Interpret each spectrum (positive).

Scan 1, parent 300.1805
DOMINANT: [283.1541 [C15H23O5+]]
MAJOR: [181.0860 [C10H13O3+],223.1330 [C13H19O3+],225.1122 [C12H17O4+],265.1436 [C15H21O4+]]
MINOR: [107.0855 [C8H11+],113.0597 [C6H9O2+],123.0804 [C8H11O+],125.0961 [C8H13O+],153.0910 [C9H13O2+],181.1219 [C11H17O2+],205.1224 [C13H17O2+],207.1016 [C12H15O3+],247.1331 [C15H19O3+]]
Best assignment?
Ion C15H26NO5+, likely [M+NH4]+ of C15H22O5; structure open. Retention time: 6.6 min.

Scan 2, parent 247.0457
DOMINANT: [230.0430 [C10H14O2S2+•],247.0458 [C10H15O3S2+ (precursor)]]
MAJOR: [232.0222 [C9H12O3S2+•]]
MINOR: [109.0284 [C6H5O2+],169.0317 [C8H9O2S+],184.0552 [C9H12O2S+•],215.0194 [C9H11O2S2+],216.9988 [C8H9O3S2+]]
Identity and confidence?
Ion C10H15O3S2+, likely [M+H]+ of C10H14O3S2; structure open. Likely class: Benzene and substituted derivatives. Retention time: 6.6 min.
Structure candidates for C10H14O3S2 [M+H]+, most likely first: COc1cc([S+](C)[O-])c(OC)cc1SC (in silico), p=0.22 | not listed, p=0.78

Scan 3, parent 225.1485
DOMINANT: [121.1011 [C9H13+]]
MAJOR: [207.1379 [C13H19O2+]]
MINOR: [149.0960 [C10H13O+],161.1325 [C12H17+],179.1429 [C12H19O+],225.1483 [C13H21O3+ (precursor)]]
What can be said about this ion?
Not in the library, but it fragments like 2-Methyl-3-methoxy-4-phenylbutyric acid (COC(Cc1ccccc1)C(C)C(=O)O) offset by +16.0313 = +CH4. Ion C13H21O3+, neutral C13H20O3. Treat the relationship as a lead only. Retention time: 6.6 min.

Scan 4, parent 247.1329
DOMINANT: [109.0284 [C6H5O2+],247.1317 [C15H19O3+ (precursor)]]
MINOR: [159.1169 [C12H15+],163.0753 [C10H11O2+],187.1119 [C13H15O+],201.1275 [C14H17O+],219.1368,229.1217 [C15H17O2+],230.0431,232.0223]
TRACE: [191.0701 [C11H11O3+],205.1221 [C13H17O2+]]
What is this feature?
Composition C15H19O3+; not identified further. Retention time: 6.7 min.

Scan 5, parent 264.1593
DOMINANT: [264.1594 [C15H22NO3+ (precursor)]]
MAJOR: [192.1018 [C11H14NO2+],222.1489 [C13H20NO2+]]
MINOR: [105.0699 [C8H9+],150.0913 [C9H12NO+],204.1382 [C13H18NO+],210.1124 [C11H16NO3+],236.1645 [C14H22NO2+]]
TRACE: [108.0807 [C7H10N+],122.0964 [C8H12N+],187.1116 [C13H15O+],194.1539 [C12H20NO+],205.1222 [C13H17O2+],246.1487 [C15H20NO2+]]
Best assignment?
Composition C15H22NO3+; not identified further. Retention time: 6.7 min.

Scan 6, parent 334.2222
DOMINANT: [190.1074 [C8H16NO4+],316.2126 [C16H30NO5+]]
MAJOR: [109.1012 [C8H13+]]
MINOR: [83.0857 [C6H11+],95.0491 [C6H7O+],110.0601 [C6H8NO+],140.0705 [C7H10NO2+],144.1383 [C8H18NO+],172.0969 [C8H14NO3+],182.1539 [C11H20NO+],200.1648 [C11H22NO2+],298.2027,317.1755]
TRACE: [173.0808 [C8H13O4+]]
What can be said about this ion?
Ion C16H32NO6+, likely [M+H]+ of C16H31NO6; structure open. Retention time: 6.8 min.

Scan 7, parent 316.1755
DOMINANT: [189.0910 [C12H13O2+],239.1278 [C13H19O4+],249.1122 [C14H17O4+]]
MAJOR: [129.0698 [C10H9+],175.0753,179.1066 [C11H15O2+],207.1016 [C12H15O3+],217.0861 [C13H13O3+],221.1173 [C13H17O3+],235.0966 [C13H15O4+],253.1072 [C13H17O5+],263.1279 [C15H19O4+],267.1227 [C14H19O5+],281.1385 [C15H21O5+]]
Best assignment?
Composition C15H26NO6+; not identified further. Retention time: 6.9 min.

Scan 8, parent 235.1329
DOMINANT: [235.1324 [C14H19O3+ (precursor)]]
MAJOR: [125.0598 [C7H9O2+],151.0755 [C9H11O2+],175.1117 [C12H15O+],189.1275 [C13H17O+],217.1224 [C14H17O2+]]
MINOR: [93.0699 [C7H9+],119.0856 [C9H11+],135.0803 [C9H11O+],147.1169 [C11H15+],161.0963 [C11H13O+],171.1170 [C13H15+],191.1068 [C12H15O2+],199.1120 [C14H15O+]]
Identity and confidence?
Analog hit: artemisinin | CC1CCC2C(C)C(=O)OC3OC4(C)CCC1C32OO4 | [M+H-H2O]+ | delta -30.0106 | -CH2O. That gives C14H19O3+. The scaffold is a hypothesis. Retention time: 6.9 min.

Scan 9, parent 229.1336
DOMINANT: [229.1342 [C14H17N2O+ (precursor)]]
MAJOR: [173.0711 [C10H9N2O+]]
MINOR: [130.0652 [C9H8N+],156.0444 [C10H6NO+],184.1122 [C13H14N+],186.1278 [C13H16N+]]
TRACE: [144.0810 [C10H10N+],170.0600 [C11H8NO+],170.0966 [C12H12N+],183.1173,212.1071 [C14H14NO+]]
Which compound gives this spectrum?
Ion C14H17N2O+, likely [M+H]+ of C14H16N2O; structure open. Retention time: 6.9 min.
Structure candidates for C14H16N2O [M+H]+, most likely first: Eurotiumin D, C=CC(C)(C)c1[nH]c2ccccc2c1C(N)=O, p=0.06 | CC(C)=CCc1cccc2[nH]cc(C(N)=O)c12 (in silico), p=0.05 | not listed, p=0.89

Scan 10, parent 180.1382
DOMINANT: [180.1383 [C11H18NO+ (precursor)]]
MAJOR: [124.0757 [C7H10NO+]]
MINOR: [97.9913,116.0019,137.0835 [C8H11NO+•]]
TRACE: [98.0601 [C5H8NO+],110.0600 [C6H8NO+],134.0125,138.0913 [C8H12NO+]]
Annotation?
Composition C11H18NO+; not identified further. Retention time: 7.0 min.

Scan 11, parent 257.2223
DOMINANT: [240.1959 [C14H26NO2+]]
MINOR: [95.0842,121.1012 [C9H13+],177.1637 [C13H21+],194.1903 [C13H24N+],242.1051,257.2206 [C14H29N2O2+ (precursor)]]
TRACE: [81.0688,212.2010 [C13H26NO+]]
Best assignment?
Ion C14H29N2O2+, likely [M+H]+ of C14H28N2O2; structure open. Likely class: Fatty Acyls. Retention time: 7.0 min.
Structure candidates, most likely first: tetradecanediamide, NC(=O)CCCCCCCCCCCCC(N)=O as [M+H]+, p=0.44 | 13-cyanotridecanoic acid, N#CCCCCCCCCCCCCC(=O)O as [M+NH4]+, p=0.07 | not listed, p=0.49

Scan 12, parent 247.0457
DOMINANT: [215.0195 [C9H11O2S2+],247.0459 [C10H15O3S2+ (precursor)]]
MAJOR: [184.0553 [C9H12O2S+•],232.0223 [C9H12O3S2+•]]
MINOR: [169.0318 [C8H9O2S+],181.0317 [C9H9O2S+],201.1273,214.0117 [C9H10O2S2+•],216.9989 [C8H9O3S2+],230.0431 [C10H14O2S2+•]]
TRACE: [159.1169,185.0269 [C8H9O3S+],187.1118,229.1215]
What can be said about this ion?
Ion C10H15O3S2+, likely [M+H]+ of C10H14O3S2; structure open. Retention time: 7.0 min.
Structure candidates for C10H14O3S2 [M+H]+, most likely first: COc1cc([S+](C)[O-])c(OC)cc1SC (in silico), p=0.16 | not listed, p=0.84

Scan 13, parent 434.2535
DOMINANT: [98.0965 [C6H12N+]]
MAJOR: [434.2538 [C24H36NO6+ (precursor)]]
MINOR: [416.2441 [C24H34NO5+]]
TRACE: [193.0861 [C11H13O3+],287.1276 [C17H19O4+]]
Identity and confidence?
Ion C24H36NO6+, likely [M+H]+ of C24H35NO6; structure open. Retention time: 7.0 min.
Structure candidates for C24H35NO6 [M+H]+, most likely first: CC1=CC2OC(=O)C(CN3CCCCC3)C2C(OC(=O)C(C)C)CC(C)(O)C=CC1=O, p=0.11 | not listed, p=0.89

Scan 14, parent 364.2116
DOMINANT: [329.1750 [C20H25O4+],347.1483,347.1862 [C20H27O5+],364.2137 [C20H30NO5+ (precursor)]]
MAJOR: [283.1697 [C19H23O2+],301.1439 [C18H21O4+],301.1801 [C19H25O3+],311.1645 [C20H23O3+],329.1382,346.2025 [C20H28NO4+]]
MINOR: [159.1168 [C12H15+],269.1537 [C18H21O2+],287.1648 [C18H23O3+],346.1672]
Annotation?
Composition C20H30NO5+; not identified further. Retention time: 7.1 min.

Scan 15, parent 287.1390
DOMINANT: [226.1228 [C15H16NO+],243.1497 [C15H19N2O+],287.1382 [C16H19N2O3+ (precursor)]]
MAJOR: [121.0886 [C8H11N+•],198.1277 [C14H16N+],244.1331 [C15H18NO2+],269.1279 [C16H17N2O2+],269.1545,270.1127 [C16H16NO3+]]
MINOR: [149.0838 [C9H11NO+•],227.1432,231.0777,245.1528,252.1024 [C16H14NO2+]]
Annotation?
Ion C16H19N2O3+, likely [M+H]+ of C16H18N2O3; structure open. Retention time: 7.2 min.

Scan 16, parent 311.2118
DOMINANT: [203.1544 [C13H19N2+]]
MAJOR: [311.2115 [C20H27N2O+ (precursor)]]
MINOR: [111.0917 [C6H11N2+],202.1465 [C13H18N2+•]]
What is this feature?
Best ion formula, uncertain: C20H27N2O+. Retention time: 7.2 min.

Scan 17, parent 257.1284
DOMINANT: [229.1335 [C14H17N2O+],242.1051 [C14H14N2O2+•],257.1292 [C15H17N2O2+ (precursor)]]
MAJOR: [212.1070 [C14H14NO+],228.0889 [C13H12N2O2+•],229.0980 [C13H13N2O2+]]
MINOR: [184.1121 [C13H14N+],197.0828 [C13H11NO+•],200.0940 [C12H12N2O+•],201.1391 [C13H17N2+],213.0659 [C12H9N2O2+],227.0820 [C13H11N2O2+],240.1021 [C15H14NO2+],241.0973 [C14H13N2O2+]]
What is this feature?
Composition C15H17N2O2+; not identified further. Retention time: 7.3 min.

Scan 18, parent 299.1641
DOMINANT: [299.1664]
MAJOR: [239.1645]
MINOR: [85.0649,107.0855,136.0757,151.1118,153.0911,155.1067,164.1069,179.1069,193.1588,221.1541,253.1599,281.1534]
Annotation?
Unassigned. Retention time: 7.3 min.

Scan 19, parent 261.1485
DOMINANT: [261.1490 [C16H21O3+ (precursor)]]
MAJOR: [201.1274 [C14H17O+],215.1433 [C15H19O+],243.1017,243.1382 [C16H19O2+]]
MINOR: [119.0855 [C9H11+],145.1013 [C11H13+],159.0807 [C11H11O+],159.1168 [C12H15+],173.0962 [C12H13O+],173.1327 [C13H17+],177.0909 [C11H13O2+],197.1326 [C15H17+],225.1272 [C16H17O+]]
Annotation?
Composition C16H21O3+; not identified further. Retention time: 7.3 min.

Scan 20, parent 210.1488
DOMINANT: [192.1382 [C12H18NO+],210.1489 [C12H20NO2+ (precursor)]]
MAJOR: [150.0915 [C9H12NO+]]
MINOR: [86.9559,86.9639,136.0757 [C8H10NO+]]
TRACE: [84.9599,145.9924,146.0295,186.9653]
Identity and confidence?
Ion C12H20NO2+, likely [M+H]+ of C12H19NO2; structure open. Retention time: 7.5 min.

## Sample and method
Source given for the study: environmental samples
MS platform: Q Exactive
Material: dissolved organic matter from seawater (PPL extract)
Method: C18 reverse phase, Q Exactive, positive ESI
Extract: solid phase extraction (PPL), methanol
Setting: oxycline
Title: Lab ETNP 2017 and 2018
